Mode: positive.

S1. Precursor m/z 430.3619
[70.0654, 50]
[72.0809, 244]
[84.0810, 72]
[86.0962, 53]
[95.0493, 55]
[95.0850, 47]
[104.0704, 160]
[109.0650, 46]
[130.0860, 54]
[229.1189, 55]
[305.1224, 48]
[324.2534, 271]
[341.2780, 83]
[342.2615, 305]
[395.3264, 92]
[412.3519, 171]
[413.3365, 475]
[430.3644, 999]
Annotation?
Ion C23H48N3O4+, likely [M+H]+ of C23H47N3O4; structure open. It comes off at 3.5 min.
Peaks: 430.3644 precursor | 413.3365 C23H45N2O4+ | 412.3519 C23H46N3O3+ | 395.3264 C23H43N2O3+ | 229.1189 C10H17N2O4+ | 130.0860 C6H12NO2+ | 109.0650 C7H9O+ | 104.0704 C4H10NO2+ | 95.0850 C7H11+ | 95.0493 C6H7O+ | 86.0962 C5H12N+ | 84.0810 C5H10N+ | 72.0809 C4H10N+ | 70.0654 C4H8N+
Chance of each structure for C23H47N3O4 [M+H]+: NCCCCNCCCNC(=O)CCCCCCC(O)CCCCCCCC(=O)O (in silico) (0.12) | NCCCNCCCCNC(=O)CCCCCCC(O)CCCCCCCC(=O)O (in silico) (0.06) | NCCCCNCCCNC(=O)C(O)CCCCCCC(=O)CCCCCCCO (in silico) (0.04) | something else (0.78)

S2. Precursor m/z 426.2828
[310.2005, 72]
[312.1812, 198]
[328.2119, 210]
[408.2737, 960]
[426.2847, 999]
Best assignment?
Best formula C23H39NO6 as [M+H]+; not identified further. It comes off at 5.4 min.
Peaks: 426.2847 precursor | 408.2737 C23H38NO5+ | 328.2119 C17H30NO5+ | 312.1812 C16H26NO5+ | 310.2005 C17H28NO4+

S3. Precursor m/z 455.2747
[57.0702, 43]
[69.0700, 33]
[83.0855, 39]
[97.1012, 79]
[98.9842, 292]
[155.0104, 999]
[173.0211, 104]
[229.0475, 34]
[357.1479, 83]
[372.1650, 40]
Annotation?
Ion C21H44O8P+, likely [M+H]+ of C21H43O8P; structure open. It comes off at 8.0 min.
Peaks: 173.0211 C3H10O6P+ | 155.0104 C3H8O5P+ | 98.9842 H4O4P+ | 97.1012 C7H13+ | 57.0702 C4H9+

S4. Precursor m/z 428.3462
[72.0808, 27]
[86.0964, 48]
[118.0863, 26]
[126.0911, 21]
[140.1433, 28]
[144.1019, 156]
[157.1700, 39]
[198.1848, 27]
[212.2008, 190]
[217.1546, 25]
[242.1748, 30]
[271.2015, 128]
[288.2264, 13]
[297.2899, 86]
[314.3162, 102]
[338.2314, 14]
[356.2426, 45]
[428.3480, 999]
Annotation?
Ion C23H46N3O4+, likely [M+H]+ of C23H45N3O4; structure open. It comes off at 4.3 min.
Peaks: 428.3480 precursor | 314.3162 C18H40N3O+ | 297.2899 C18H37N2O+ | 271.2015 C14H27N2O3+ | 242.1748 C13H24NO3+ | 217.1546 C10H21N2O3+ | 212.2008 C13H26NO+ | 198.1848 C12H24NO+ | 157.1700 C9H21N2+ | 144.1019 C7H14NO2+ | 140.1433 C9H18N+ | 126.0911 C7H12NO+ | 118.0863 C5H12NO2+ | 86.0964 C5H12N+ | 72.0808 C4H10N+
Chance of each structure for C23H45N3O4 [M+H]+: CCCCCCCCC(=O)NCCCCNCCCCCNC(=O)CCCC(=O)O (in silico) (0.19) | something else (0.81)

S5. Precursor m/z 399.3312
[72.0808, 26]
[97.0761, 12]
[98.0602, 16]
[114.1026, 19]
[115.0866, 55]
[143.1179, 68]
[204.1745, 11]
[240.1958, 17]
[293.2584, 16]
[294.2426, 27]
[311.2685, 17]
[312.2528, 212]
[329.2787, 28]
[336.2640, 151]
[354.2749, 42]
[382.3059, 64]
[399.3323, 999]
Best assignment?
Ion C21H43N4O3+, likely [M+H]+ of C21H42N4O3; structure open. It comes off at 4.5 min.
Peaks: 399.3323 precursor | 382.3059 C21H40N3O3+ | 354.2749 C19H36N3O3+ | 336.2640 C19H34N3O2+ | 329.2787 C18H37N2O3+ | 312.2528 C18H34NO3+ | 311.2685 C18H35N2O2+ | 294.2426 C18H32NO2+ | 293.2584 C18H33N2O+ | 240.1958 C14H26NO2+ | 204.1745 C14H22N+ | 143.1179 C7H15N2O+ | 115.0866 C5H11N2O+ | 114.1026 C5H12N3+ | 98.0602 C5H8NO+ | 97.0761 C5H9N2+ | 72.0808 C4H10N+

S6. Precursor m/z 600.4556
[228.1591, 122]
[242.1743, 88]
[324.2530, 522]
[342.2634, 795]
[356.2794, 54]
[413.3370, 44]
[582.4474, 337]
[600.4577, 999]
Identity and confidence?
C32H62N3O7+ fits the precursor and fragments; [M+H]+ of C32H61N3O7. Structure not assigned. It comes off at 4.3 min.
Peaks: 600.4577 precursor | 582.4474 C32H60N3O6+ | 413.3370 C23H45N2O4+ | 356.2794 C20H38NO4+ | 342.2634 C19H36NO4+ | 324.2530 C19H34NO3+ | 242.1743 C13H24NO3+ | 228.1591 C12H22NO3+

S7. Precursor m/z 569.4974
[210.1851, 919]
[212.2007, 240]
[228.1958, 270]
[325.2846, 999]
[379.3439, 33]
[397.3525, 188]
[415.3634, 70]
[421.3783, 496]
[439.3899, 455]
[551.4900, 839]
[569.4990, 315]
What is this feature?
Formula C32H64N4O4 ([M+H]+), rings plus double bonds: 3. No structure assigned. It comes off at 5.0 min.
Peaks: 569.4990 precursor | 551.4900 C32H63N4O3+ | 439.3899 C26H51N2O3+ | 421.3783 C26H49N2O2+ | 415.3634 C22H47N4O3+ | 397.3525 C22H45N4O2+ | 325.2846 C19H37N2O2+ | 228.1958 C13H26NO2+ | 212.2007 C13H26NO+ | 210.1851 C13H24NO+

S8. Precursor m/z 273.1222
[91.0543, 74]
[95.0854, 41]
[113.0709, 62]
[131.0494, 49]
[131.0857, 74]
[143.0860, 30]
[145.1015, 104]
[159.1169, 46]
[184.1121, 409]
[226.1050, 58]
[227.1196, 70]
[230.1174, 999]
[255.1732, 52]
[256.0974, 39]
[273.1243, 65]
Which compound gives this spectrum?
Ion C15H17N2O3+, likely [M+H]+ of C15H16N2O3; structure open. It comes off at 4.3 min.
Peaks: 273.1243 precursor | 230.1174 C14H16NO2+ | 184.1121 C13H14N+ | 159.1169 C12H15+ | 145.1015 C11H13+ | 131.0857 C10H11+ | 131.0494 C9H7O+ | 113.0709 C5H9N2O+ | 95.0854 C7H11+ | 91.0543 C7H7+

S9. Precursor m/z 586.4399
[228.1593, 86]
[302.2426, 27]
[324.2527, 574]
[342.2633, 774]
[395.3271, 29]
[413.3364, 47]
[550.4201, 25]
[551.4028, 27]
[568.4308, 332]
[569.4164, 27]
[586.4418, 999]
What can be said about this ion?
Formula C31H59N3O7 ([M+H]+), rings plus double bonds: 4. No structure assigned. It comes off at 4.2 min.
Peaks: 586.4418 precursor | 568.4308 C31H58N3O6+ | 413.3364 C23H45N2O4+ | 342.2633 C19H36NO4+ | 324.2527 C19H34NO3+ | 228.1593 C12H22NO3+

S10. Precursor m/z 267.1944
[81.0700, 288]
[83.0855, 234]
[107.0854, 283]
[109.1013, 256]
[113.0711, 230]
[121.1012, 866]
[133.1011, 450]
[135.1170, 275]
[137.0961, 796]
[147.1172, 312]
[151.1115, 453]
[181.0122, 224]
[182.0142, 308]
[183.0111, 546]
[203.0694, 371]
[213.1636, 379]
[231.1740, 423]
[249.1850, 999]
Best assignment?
The ion is C16H27O3+. It comes off at 5.8 min.
Peaks: 249.1850 C16H25O2+ | 231.1740 C16H23O+ | 213.1636 C16H21+ | 151.1115 C10H15O+ | 147.1172 C11H15+ | 137.0961 C9H13O+ | 135.1170 C10H15+ | 133.1011 C10H13+ | 121.1012 C9H13+ | 109.1013 C8H13+ | 107.0854 C8H11+ | 83.0855 C6H11+ | 81.0700 C6H9+

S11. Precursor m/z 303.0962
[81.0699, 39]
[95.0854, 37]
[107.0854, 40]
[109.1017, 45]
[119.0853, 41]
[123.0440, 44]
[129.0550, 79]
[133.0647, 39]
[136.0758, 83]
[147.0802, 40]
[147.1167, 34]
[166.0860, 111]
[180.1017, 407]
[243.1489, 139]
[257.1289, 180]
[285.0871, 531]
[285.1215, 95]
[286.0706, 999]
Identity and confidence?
Ion C15H15N2O5+, likely [M+H]+ of C15H14N2O5; structure open. It comes off at 3.8 min.
Peaks: 286.0706 C15H12NO5+ | 285.0871 C15H13N2O4+ | 166.0860 C9H12NO2+ | 147.0802 C10H11O+ | 136.0758 C8H10NO+ | 129.0550 C6H9O3+ | 123.0440 C7H7O2+ | 119.0853 C9H11+ | 107.0854 C8H11+

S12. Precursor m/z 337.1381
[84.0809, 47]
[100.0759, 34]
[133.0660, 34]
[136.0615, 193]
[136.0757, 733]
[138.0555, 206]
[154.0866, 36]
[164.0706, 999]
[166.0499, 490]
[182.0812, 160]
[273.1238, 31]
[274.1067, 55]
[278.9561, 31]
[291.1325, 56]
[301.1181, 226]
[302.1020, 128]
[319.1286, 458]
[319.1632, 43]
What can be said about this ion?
The ion is C16H21N2O6+. It comes off at 3.2 min.
Peaks: 319.1286 C16H19N2O5+ | 302.1020 C16H16NO5+ | 301.1181 C16H17N2O4+ | 274.1067 C15H16NO4+ | 182.0812 C9H12NO3+ | 166.0499 C8H8NO3+ | 164.0706 C9H10NO2+ | 138.0555 C7H8NO2+ | 136.0757 C8H10NO+ | 84.0809 C5H10N+

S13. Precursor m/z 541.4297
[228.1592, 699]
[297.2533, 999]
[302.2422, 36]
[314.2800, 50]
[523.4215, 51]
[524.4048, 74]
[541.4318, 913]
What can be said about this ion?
Ion C29H57N4O5+, likely [M+H]+ of C29H56N4O5; structure open. Likely class: Fatty Acyls. It comes off at 4.3 min.
Peaks: 541.4318 precursor | 524.4048 C29H54N3O5+ | 523.4215 C29H55N4O4+ | 314.2800 C17H36N3O2+ | 297.2533 C17H33N2O2+ | 228.1592 C12H22NO3+

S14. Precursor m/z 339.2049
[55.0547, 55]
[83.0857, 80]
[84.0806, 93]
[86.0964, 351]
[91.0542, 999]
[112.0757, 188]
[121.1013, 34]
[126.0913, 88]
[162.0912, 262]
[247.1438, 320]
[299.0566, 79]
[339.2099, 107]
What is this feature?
The ion is C21H27N2O2+. It comes off at 4.1 min.
Peaks: 339.2099 precursor | 247.1438 C14H19N2O2+ | 162.0912 C10H12NO+ | 126.0913 C7H12NO+ | 112.0757 C6H10NO+ | 91.0542 C7H7+ | 86.0964 C5H12N+ | 84.0806 C5H10N+ | 83.0857 C6H11+ | 55.0547 C4H7+

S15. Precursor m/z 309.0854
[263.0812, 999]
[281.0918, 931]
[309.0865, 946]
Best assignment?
The ion is C17H13N2O4+. It comes off at 4.5 min.
Peaks: 309.0865 precursor | 281.0918 C16H13N2O3+ | 263.0812 C16H11N2O2+

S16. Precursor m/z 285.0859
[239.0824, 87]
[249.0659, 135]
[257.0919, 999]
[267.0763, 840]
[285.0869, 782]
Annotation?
Ion C15H13N2O4+, likely [M+H]+ of C15H12N2O4; structure open. It comes off at 3.3 min.
Peaks: 285.0869 precursor | 267.0763 C15H11N2O3+ | 257.0919 C14H13N2O3+ | 249.0659 C15H9N2O2+
Chance of each structure for C15H12N2O4 [M+H]+: 1-(2-carboxyethyl)-3-carboxy-beta-carboline, O=C(O)CCc1nc(C(=O)O)cc2c1[nH]c1ccccc12 (0.48) | something else (0.52)

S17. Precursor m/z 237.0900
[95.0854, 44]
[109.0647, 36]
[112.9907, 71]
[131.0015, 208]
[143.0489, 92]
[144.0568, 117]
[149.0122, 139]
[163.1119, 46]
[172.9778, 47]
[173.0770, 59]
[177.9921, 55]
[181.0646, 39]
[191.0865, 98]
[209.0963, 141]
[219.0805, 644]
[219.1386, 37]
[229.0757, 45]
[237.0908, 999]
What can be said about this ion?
Ion C16H13O2+, likely [M+H]+ of C16H12O2; structure open. It comes off at 3.8 min.
Peaks: 237.0908 precursor | 219.0805 C16H11O+ | 209.0963 C15H13O+ | 181.0646 C13H9O+ | 144.0568 C10H8O+• | 143.0489 C10H7O+

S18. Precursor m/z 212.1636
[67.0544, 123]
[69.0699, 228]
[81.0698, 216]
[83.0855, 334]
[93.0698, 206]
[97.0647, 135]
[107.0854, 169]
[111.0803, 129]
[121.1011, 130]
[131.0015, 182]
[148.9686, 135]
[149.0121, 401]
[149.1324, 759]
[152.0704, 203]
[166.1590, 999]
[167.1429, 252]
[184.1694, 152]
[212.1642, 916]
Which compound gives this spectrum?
The ion is C12H22NO2+. It comes off at 4.5 min.
Peaks: 212.1642 precursor | 184.1694 C11H22NO+ | 167.1429 C11H19O+ | 166.1590 C11H20N+ | 149.1324 C11H17+ | 121.1011 C9H13+ | 111.0803 C7H11O+ | 107.0854 C8H11+ | 97.0647 C6H9O+ | 93.0698 C7H9+ | 83.0855 C6H11+ | 81.0698 C6H9+ | 69.0699 C5H9+ | 67.0544 C5H7+
Chance of each structure: azacyclotridecane-2,13-dione, O=C1CCCCCCCCCCC(=O)N1 as [M+H]+ (0.16) | 12-amino-12-oxododecanoic acid, NC(=O)CCCCCCCCCCC(=O)O as [M+H-H2O]+ (in silico) (0.09) | something else (0.75)

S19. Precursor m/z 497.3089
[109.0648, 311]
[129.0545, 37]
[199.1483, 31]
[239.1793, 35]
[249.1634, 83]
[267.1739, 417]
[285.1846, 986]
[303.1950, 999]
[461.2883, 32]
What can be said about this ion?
Ion C27H45O8+, likely [M+H]+ of C27H44O8; structure open. It comes off at 3.6 min.
Peaks: 303.1950 C19H27O3+ | 267.1739 C19H23O+ | 249.1634 C19H21+ | 109.0648 C7H9O+

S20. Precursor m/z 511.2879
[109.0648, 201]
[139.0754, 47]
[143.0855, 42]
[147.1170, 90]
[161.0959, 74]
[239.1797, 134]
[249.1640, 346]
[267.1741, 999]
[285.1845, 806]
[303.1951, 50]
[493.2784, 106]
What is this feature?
The ion is C27H43O9+. It comes off at 4.6 min.
Peaks: 493.2784 C27H41O8+ | 303.1951 C19H27O3+ | 285.1845 C19H25O2+ | 267.1741 C19H23O+ | 249.1640 C19H21+ | 239.1797 C18H23+ | 161.0959 C11H13O+ | 147.1170 C11H15+ | 143.0855 C11H11+ | 139.0754 C8H11O2+ | 109.0648 C7H9O+

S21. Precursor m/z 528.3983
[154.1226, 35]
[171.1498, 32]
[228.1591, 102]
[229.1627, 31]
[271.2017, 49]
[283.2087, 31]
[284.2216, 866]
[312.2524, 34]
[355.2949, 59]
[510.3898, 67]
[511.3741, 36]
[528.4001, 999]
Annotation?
Ion C28H54N3O6+, likely [M+H]+ of C28H53N3O6; structure open. It comes off at 4.3 min.
Peaks: 528.4001 precursor | 511.3741 C28H51N2O6+ | 510.3898 C28H52N3O5+ | 355.2949 C20H39N2O3+ | 284.2216 C16H30NO3+ | 271.2017 C14H27N2O3+ | 228.1591 C12H22NO3+ | 154.1226 C9H16NO+

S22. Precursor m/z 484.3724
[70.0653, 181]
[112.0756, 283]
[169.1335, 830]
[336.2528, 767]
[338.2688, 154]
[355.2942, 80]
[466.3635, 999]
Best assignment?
Level 4: C26H49N3O5 | [M+H]+. It comes off at 4.4 min.
Peaks: 466.3635 C26H48N3O4+ | 355.2942 C20H39N2O3+ | 338.2688 C20H36NO3+ | 336.2528 C20H34NO3+ | 169.1335 C9H17N2O+ | 112.0756 C6H10NO+ | 70.0653 C4H8N+

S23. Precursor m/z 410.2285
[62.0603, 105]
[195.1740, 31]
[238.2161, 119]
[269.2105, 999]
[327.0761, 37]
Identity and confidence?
Lipid: LPE 13:1 (C18H36NO7P, [M+H]+). It comes off at 5.7 min.
Peaks: 269.2105 C16H29O3+ | 238.2161 C15H28NO+ | 62.0603 C2H8NO+

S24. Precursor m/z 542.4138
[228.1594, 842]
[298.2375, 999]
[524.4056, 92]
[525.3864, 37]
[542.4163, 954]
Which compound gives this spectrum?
Ion C29H56N3O6+, likely [M+H]+ of C29H55N3O6; structure open. It comes off at 4.6 min.
Peaks: 542.4163 precursor | 524.4056 C29H54N3O5+ | 298.2375 C17H32NO3+ | 228.1594 C12H22NO3+

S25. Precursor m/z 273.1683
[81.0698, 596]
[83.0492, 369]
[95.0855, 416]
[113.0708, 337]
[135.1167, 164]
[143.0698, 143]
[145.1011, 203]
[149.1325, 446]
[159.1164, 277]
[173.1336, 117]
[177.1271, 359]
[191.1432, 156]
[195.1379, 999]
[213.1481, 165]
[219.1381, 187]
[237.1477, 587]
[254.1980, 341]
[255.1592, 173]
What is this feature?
Ion C14H25O5+, likely [M+H]+ of C14H24O5; structure open. It comes off at 4.8 min.
Peaks: 255.1592 C14H23O4+ | 237.1477 C14H21O3+ | 219.1381 C14H19O2+ | 213.1481 C12H21O3+ | 195.1379 C12H19O2+ | 191.1432 C13H19O+ | 177.1271 C12H17O+ | 159.1164 C12H15+ | 149.1325 C11H17+ | 145.1011 C11H13+ | 143.0698 C7H11O3+ | 135.1167 C10H15+ | 95.0855 C7H11+ | 83.0492 C5H7O+ | 81.0698 C6H9+

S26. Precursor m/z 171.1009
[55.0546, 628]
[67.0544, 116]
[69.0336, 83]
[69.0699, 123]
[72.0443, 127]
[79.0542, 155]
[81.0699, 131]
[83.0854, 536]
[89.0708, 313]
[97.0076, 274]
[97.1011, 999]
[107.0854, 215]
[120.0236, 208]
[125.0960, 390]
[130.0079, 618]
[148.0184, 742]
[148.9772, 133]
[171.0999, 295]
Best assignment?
The ion is C9H15O3+. It comes off at 3.9 min.
Peaks: 171.0999 precursor | 125.0960 C8H13O+ | 107.0854 C8H11+ | 97.1011 C7H13+ | 83.0854 C6H11+ | 81.0699 C6H9+ | 79.0542 C6H7+ | 69.0699 C5H9+ | 69.0336 C4H5O+ | 67.0544 C5H7+ | 55.0546 C4H7+

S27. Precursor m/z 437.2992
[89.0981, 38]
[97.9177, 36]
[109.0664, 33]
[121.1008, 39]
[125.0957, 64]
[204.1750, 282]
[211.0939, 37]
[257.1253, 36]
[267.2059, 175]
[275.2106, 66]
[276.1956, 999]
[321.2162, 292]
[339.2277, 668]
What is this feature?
The ion is C24H41N2O5+. It comes off at 5.3 min.
Peaks: 339.2277 C18H31N2O4+ | 321.2162 C18H29N2O3+ | 276.1956 C17H26NO2+ | 267.2059 C15H27N2O2+ | 204.1750 C14H22N+ | 125.0957 C8H13O+

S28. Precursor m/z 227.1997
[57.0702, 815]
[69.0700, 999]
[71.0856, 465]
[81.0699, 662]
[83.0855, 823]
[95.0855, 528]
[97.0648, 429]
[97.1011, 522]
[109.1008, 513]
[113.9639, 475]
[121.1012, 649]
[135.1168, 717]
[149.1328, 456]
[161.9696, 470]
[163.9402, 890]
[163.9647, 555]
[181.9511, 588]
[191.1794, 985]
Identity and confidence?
The ion is C14H27O2+. It comes off at 6.1 min.
Peaks: 191.1794 C14H23+ | 149.1328 C11H17+ | 121.1012 C9H13+ | 109.1008 C8H13+ | 97.1011 C7H13+ | 97.0648 C6H9O+ | 95.0855 C7H11+ | 83.0855 C6H11+ | 81.0699 C6H9+ | 71.0856 C5H11+ | 69.0700 C5H9+ | 57.0702 C4H9+
Chance of each structure for C14H28O3 [M+H-H2O]+: hydroxytetradecanoate, CCCCCCCCCCCC(O)CC(=O)O (0.10) | something else (0.90)

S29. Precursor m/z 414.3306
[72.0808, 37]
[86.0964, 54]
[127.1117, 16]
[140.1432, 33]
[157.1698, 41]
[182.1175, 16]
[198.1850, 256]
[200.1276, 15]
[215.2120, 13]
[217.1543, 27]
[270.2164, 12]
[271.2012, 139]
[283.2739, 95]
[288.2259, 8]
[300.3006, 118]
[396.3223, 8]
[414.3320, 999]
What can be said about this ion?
Ion C22H44N3O4+, likely [M+H]+ of C22H43N3O4; structure open. It comes off at 4.1 min.
Peaks: 414.3320 precursor | 300.3006 C17H38N3O+ | 283.2739 C17H35N2O+ | 271.2012 C14H27N2O3+ | 217.1543 C10H21N2O3+ | 215.2120 C12H27N2O+ | 200.1276 C10H18NO3+ | 198.1850 C12H24NO+ | 182.1175 C10H16NO2+ | 157.1698 C9H21N2+ | 140.1432 C9H18N+ | 127.1117 C8H15O+ | 86.0964 C5H12N+ | 72.0808 C4H10N+

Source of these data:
Species: Equus quagga boehmi
Instrument: Q Exactive
Preparation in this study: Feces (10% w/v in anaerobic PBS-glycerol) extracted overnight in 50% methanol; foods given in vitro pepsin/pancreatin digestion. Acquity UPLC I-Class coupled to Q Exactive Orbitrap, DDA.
Method: LC-MS/MS, Q Exactive, DDA
Extract: 50% methanol
Material: feces
Project: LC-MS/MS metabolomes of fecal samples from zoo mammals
